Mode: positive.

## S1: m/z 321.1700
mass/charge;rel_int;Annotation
95.0857;60;C7H11+
107.0491;41;C7H7O+
109.1012;182;C8H13+
121.1013;38;
127.1118;35;
135.0441;431;C8H7O2+
137.0598;178;C8H9O2+
151.0391;46;C8H7O3+
153.0548;66;C8H9O3+
161.0598;37;
163.0391;999;C9H7O3+
175.0755;121;C11H11O2+
177.0550;48;C10H9O3+
177.0912;68;C11H13O2+
179.0339;41;C9H7O4+
181.0496;156;C9H9O4+
189.0912;231;C12H13O2+
191.1070;37;
201.0909;100;C13H13O2+
203.1062;37;
215.0704;47;
217.0862;259;C13H13O3+
221.0812;115;C12H13O4+
229.0858;82;
257.1538;250;C17H21O2+
275.1642;275;C17H23O3+
285.1483;229;C18H21O3+
303.1590;887;C18H23O4+
Which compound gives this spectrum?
Likely formula C18H24O5 ([M+H]+, ion C18H25O5+). Elutes at 2.3 min.

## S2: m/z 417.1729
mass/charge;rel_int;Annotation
151.1119;27;C10H15O+
169.1205;36;C8H18NaO2+
185.0422;13;
227.0528;52;C8H12NaO6+
271.0427;21;C9H12NaO8+
313.1624;9;
331.1730;118;C14H28NaO7+
355.1729;18;C16H28NaO7+
373.1836;446;C16H30NaO8+
417.1733;999;C17H30NaO10+ (precursor)
What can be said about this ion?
Likely formula C17H30O10 ([M+Na]+, ion C17H30NaO10+). Class: Fatty Acyls. Elutes at 2.4 min.

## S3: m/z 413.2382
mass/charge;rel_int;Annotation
85.0285;266;C4H5O2+
86.0322;28;
88.0758;107;
89.1075;296;
97.0287;128;C5H5O2+
98.0317;24;
99.0805;47;C6H11O+
115.0393;39;
117.0910;999;C6H13O2+
127.0388;49;C6H7O3+
128.0421;32;
133.0489;37;
135.1013;48;C6H15O3+
145.0495;109;C6H9O4+
146.0523;50;
175.1329;209;C9H19O3+
193.1441;34;
233.1546;41;C15H21O2+
247.0452;169;
251.1284;40;
251.1853;804;C12H27O5+
279.0706;33;
318.3527;29;
319.6796;28;
381.1070;42;
Which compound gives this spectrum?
Likely formula C18H36O10 ([M+H]+, ion C18H37O10+). Elutes at 2.2 min.

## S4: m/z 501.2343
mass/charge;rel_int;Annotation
86.0602;18;
95.0857;35;
107.0491;18;
109.1013;113;C8H13+
127.1118;16;
133.1012;17;
135.0441;170;C8H7O2+
137.0594;81;C8H9O2+
153.0544;16;
163.0391;508;C9H7O3+
175.0753;92;C11H11O2+
177.0548;30;
177.0920;16;
179.0344;30;
181.0497;106;C9H9O4+
189.0913;80;C12H13O2+
201.0910;58;C13H13O2+
215.0704;32;
217.0862;147;C13H13O3+
221.0810;232;C12H13O4+
229.0862;55;C14H13O3+
257.1537;194;C17H21O2+
275.1644;180;C17H23O3+
285.1487;233;
303.1589;999;C18H23O4+
317.0847;17;
457.2034;17;
501.2359;36;C24H37O11+ (precursor)
Best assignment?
Ion formula C24H37O11+; adduct and structure open. This ion alone may not settle the call. Elutes at 2.3 min.

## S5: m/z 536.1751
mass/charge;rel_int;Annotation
75.0440;12;
85.0286;52;C4H5O2+
97.0286;43;C5H5O2+
105.0334;12;
109.0288;14;
123.0805;109;C8H11O+
127.0387;21;
145.0286;48;C9H5O2+
145.0496;18;
151.0391;999;C8H7O3+
163.0392;611;C9H7O3+
163.0604;14;
165.0902;11;
177.1278;13;
189.1267;15;
193.0494;14;
195.0652;49;C10H11O4+
207.0655;56;C11H11O4+
207.1387;25;
212.0919;514;C10H14NO4+
225.1486;58;C13H21O3+
235.1705;13;
253.1439;16;
253.1808;15;
307.0805;44;C15H15O7+
325.0930;15;
359.7930;11;
452.6885;14;
What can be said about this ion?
Likely formula C25H29NO12 ([M+H]+, ion C25H30NO12+). Elutes at 2.4 min.
Chance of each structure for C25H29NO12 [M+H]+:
21% COc1cc(C(=O)NCCO)ccc1OC1OC(COC(=O)C=Cc2ccc(O)c(O)c2)C(O)C(O)C1O (in silico)
79% something else

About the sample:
Organism or sample type: Cucumis melo
Mass spectrometer: Q Exactive
Treatment: Pseudomonas 1606 and 3610 together
Material: leaf 5
Title: bacterized plants
Tags: Bacterized plants
